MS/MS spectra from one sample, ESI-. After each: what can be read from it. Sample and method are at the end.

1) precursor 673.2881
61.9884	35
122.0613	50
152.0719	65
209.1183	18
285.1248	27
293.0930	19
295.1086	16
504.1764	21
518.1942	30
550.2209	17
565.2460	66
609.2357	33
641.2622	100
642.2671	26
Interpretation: Composition C36H41N4O9-; not identified further. Confidence 1.00. Energy setting: 27.5.
Peak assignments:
  641.2622 C35H37N4O8-
  609.2357 C34H33N4O7-
  550.2209 C29H32N3O8-
  518.1942 C28H28N3O7-
  295.1086 C17H15N2O3-
  293.0930 C17H13N2O3-
  285.1248 C16H17N2O3-
  209.1183 C12H17O3-
  152.0719 C8H10NO2-
  122.0613 C7H8NO-

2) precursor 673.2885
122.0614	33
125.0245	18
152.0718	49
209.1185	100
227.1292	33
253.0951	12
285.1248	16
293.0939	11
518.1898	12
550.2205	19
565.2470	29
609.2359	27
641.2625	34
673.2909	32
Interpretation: C36H41N4O9-; most likely C36H42N4O9 as [M-H]-. No structure assigned. Confidence 0.96. Energy setting: 27.5.
Peak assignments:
  673.2909 C36H41N4O9- precursor
  641.2625 C35H37N4O8-
  609.2359 C34H33N4O7-
  565.2470 C33H33N4O5-
  550.2205 C29H32N3O8-
  293.0939 C17H13N2O3-
  285.1248 C16H17N2O3-
  253.0951 C10H13N4O4-
  227.1292 C12H19O4-
  209.1185 C12H17O3-
  152.0718 C8H10NO2-
  125.0245 C6H5O3-
  122.0614 C7H8NO-

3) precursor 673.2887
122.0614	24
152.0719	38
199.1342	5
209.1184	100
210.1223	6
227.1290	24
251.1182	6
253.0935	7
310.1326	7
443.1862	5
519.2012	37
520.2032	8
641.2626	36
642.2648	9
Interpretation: C36H41N4O9-; most likely C36H42N4O9 as [M-H]-. No structure assigned. Confidence 0.95. Energy setting: 27.5.
Peak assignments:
  641.2626 C35H37N4O8-
  519.2012 C28H29N3O7-•
  443.1862 C28H27O5-
  253.0935 C9H17O8-
  227.1290 C12H19O4-
  209.1184 C12H17O3-
  199.1342 C11H19O3-
  152.0719 C8H10NO2-
  122.0614 C7H8NO-

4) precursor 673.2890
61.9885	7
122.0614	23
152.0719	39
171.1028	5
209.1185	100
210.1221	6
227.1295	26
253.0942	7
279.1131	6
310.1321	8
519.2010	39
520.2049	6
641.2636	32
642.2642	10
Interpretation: C36H41N4O9-; most likely C36H42N4O9 as [M-H]-. No structure assigned. Confidence 0.94. Energy setting: 27.5.
Peak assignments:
  641.2636 C35H37N4O8-
  519.2010 C28H29N3O7-•
  227.1295 C12H19O4-
  209.1185 C12H17O3-
  171.1028 C9H15O3-
  152.0719 C8H10NO2-
  122.0614 C7H8NO-

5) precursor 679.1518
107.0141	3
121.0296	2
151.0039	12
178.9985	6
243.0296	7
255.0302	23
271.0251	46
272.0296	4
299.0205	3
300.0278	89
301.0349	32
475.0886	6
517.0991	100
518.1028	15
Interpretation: C30H31O18-; most likely C30H32O18 as [M-H]-. No structure assigned. Confidence 0.99. Energy setting: 27.5.
Peak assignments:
  517.0991 C24H21O13-
  475.0886 C22H19O12-
  301.0349 C15H9O7-
  300.0278 C15H8O7-•
  243.0296 C13H7O5-

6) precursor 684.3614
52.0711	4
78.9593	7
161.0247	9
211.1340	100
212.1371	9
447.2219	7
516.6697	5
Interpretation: Unknown. Energy setting: 27.5.

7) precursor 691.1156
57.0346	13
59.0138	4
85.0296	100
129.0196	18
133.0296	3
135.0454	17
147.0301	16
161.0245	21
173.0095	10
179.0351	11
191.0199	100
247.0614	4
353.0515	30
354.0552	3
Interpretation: C30H27O19-; most likely C30H28O19 as [M-H]-. No structure assigned. Class: Organooxygen compounds. Confidence 0.90. Energy setting: 27.5.
Peak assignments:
  353.0515 C15H13O10-
  191.0199 C6H7O7-
  179.0351 C9H7O4-
  173.0095 C6H5O6-
  161.0245 C9H5O3-
  147.0301 C5H7O5-
  135.0454 C8H7O2-
  129.0196 C5H5O4-
  85.0296 C4H5O2-
  57.0346 C3H5O-

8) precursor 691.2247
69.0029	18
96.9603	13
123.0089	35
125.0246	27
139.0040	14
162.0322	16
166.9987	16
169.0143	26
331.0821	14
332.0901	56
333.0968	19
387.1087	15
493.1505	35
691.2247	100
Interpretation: Composition C33H39O16-; not identified further. Confidence 1.00. Energy setting: 27.5.
Peak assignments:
  691.2247 C33H39O16- precursor
  493.1505 C27H25O9-
  387.1087 C20H19O8-
  332.0901 C17H16O7-•
  331.0821 C17H15O7-
  169.0143 C7H5O5-
  162.0322 C9H6O3-•
  125.0246 C6H5O3-

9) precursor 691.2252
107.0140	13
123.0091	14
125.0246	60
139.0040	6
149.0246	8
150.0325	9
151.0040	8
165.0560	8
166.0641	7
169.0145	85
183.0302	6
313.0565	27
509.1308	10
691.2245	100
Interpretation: C33H39O16-; most likely C33H40O16 as [M-H]-. No structure assigned. Class: Lignan glycosides. Confidence 1.00. Energy setting: 27.5.
Peak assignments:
  691.2245 C33H39O16- precursor
  509.1308 C23H25O13-
  313.0565 C13H13O9-
  183.0302 C8H7O5-
  169.0145 C7H5O5-
  165.0560 C9H9O3-
  150.0325 C8H6O3-•
  149.0246 C8H5O3-
  125.0246 C6H5O3-
Possible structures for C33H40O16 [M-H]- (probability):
  COc1cc(CCCO)ccc1OC(CO)C(O)c1ccc(OC2OC(COC(=O)c3cc(O)c(O)c(O)c3)C(O)C(O)C2O)c(OC)c1 (in silico) (12%)
  not listed (88%)

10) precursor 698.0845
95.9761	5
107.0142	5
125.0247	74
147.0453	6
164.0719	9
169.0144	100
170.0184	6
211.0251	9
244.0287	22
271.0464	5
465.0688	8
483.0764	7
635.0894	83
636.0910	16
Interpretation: Not annotated. Energy setting: 27.5.

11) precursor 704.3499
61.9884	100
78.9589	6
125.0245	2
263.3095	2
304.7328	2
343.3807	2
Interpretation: Not annotated. Energy setting: 27.5.

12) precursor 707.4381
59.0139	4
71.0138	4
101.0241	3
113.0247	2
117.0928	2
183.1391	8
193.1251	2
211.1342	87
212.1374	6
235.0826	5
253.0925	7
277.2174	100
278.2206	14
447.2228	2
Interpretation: No confident match or formula. Energy setting: 27.5.

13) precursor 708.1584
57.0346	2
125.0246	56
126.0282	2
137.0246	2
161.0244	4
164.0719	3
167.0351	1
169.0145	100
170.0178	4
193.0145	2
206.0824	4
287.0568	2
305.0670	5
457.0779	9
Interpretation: No annotation. Energy setting: 27.5.

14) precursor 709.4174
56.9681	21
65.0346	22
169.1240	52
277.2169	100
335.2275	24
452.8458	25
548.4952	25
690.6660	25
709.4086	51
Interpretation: No annotation. Energy setting: 27.5.

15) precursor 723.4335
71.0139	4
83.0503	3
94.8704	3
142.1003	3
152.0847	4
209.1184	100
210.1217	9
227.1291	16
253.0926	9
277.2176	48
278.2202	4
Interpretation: No confident match or formula. Energy setting: 27.5.

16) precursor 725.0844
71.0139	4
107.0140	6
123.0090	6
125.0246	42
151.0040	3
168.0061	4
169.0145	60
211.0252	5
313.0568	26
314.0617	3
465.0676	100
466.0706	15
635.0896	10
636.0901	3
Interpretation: C29H25O22-; most likely C28H24O20 as [M+HCOO]-. No structure assigned. Confidence 0.91. Energy setting: 27.5.
Peak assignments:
  635.0896 C27H23O18-
  465.0676 C20H17O13-
  313.0568 C13H13O9-
  211.0252 C9H7O6-
  169.0145 C7H5O5-
  125.0246 C6H5O3-

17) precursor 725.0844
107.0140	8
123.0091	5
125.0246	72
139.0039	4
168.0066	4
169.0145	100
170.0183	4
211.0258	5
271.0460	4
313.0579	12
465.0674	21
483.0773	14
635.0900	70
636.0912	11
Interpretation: C29H25O22-; most likely C28H24O20 as [M+HCOO]-. No structure assigned. Class: Tannins. Confidence 0.94. Energy setting: 27.5.
Peak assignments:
  635.0900 C27H23O18-
  483.0773 C20H19O14-
  465.0674 C20H17O13-
  313.0579 C13H13O9-
  211.0258 C9H7O6-
  169.0145 C7H5O5-
  125.0246 C6H5O3-

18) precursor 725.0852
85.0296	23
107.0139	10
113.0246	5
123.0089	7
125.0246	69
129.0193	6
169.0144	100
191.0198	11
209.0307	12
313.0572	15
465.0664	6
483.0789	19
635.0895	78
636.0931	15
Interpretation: C29H25O22-; most likely C28H24O20 as [M+HCOO]-. No structure assigned. Confidence 0.92. Energy setting: 27.5.
Peak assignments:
  635.0895 C27H23O18-
  483.0789 C20H19O14-
  313.0572 C13H13O9-
  209.0307 C6H9O8-
  191.0198 C6H7O7-
  169.0144 C7H5O5-
  129.0193 C5H5O4-
  125.0246 C6H5O3-
  113.0246 C5H5O3-
  85.0296 C4H5O2-

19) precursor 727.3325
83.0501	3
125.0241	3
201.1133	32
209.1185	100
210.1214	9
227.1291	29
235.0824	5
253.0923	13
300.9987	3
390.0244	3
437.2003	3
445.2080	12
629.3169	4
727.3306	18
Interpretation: Unassigned. Energy setting: 27.5.

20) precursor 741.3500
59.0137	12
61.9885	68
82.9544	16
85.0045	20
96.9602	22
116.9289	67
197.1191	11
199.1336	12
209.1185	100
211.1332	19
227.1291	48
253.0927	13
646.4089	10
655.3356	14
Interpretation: No annotation. Energy setting: 27.5.

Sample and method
Study organism: Persicaria chinensis
Mass spectrometer: Q Exactive
Study: Reference metabolome of Persicaria chinensis, several tissues, redundant spectra removed
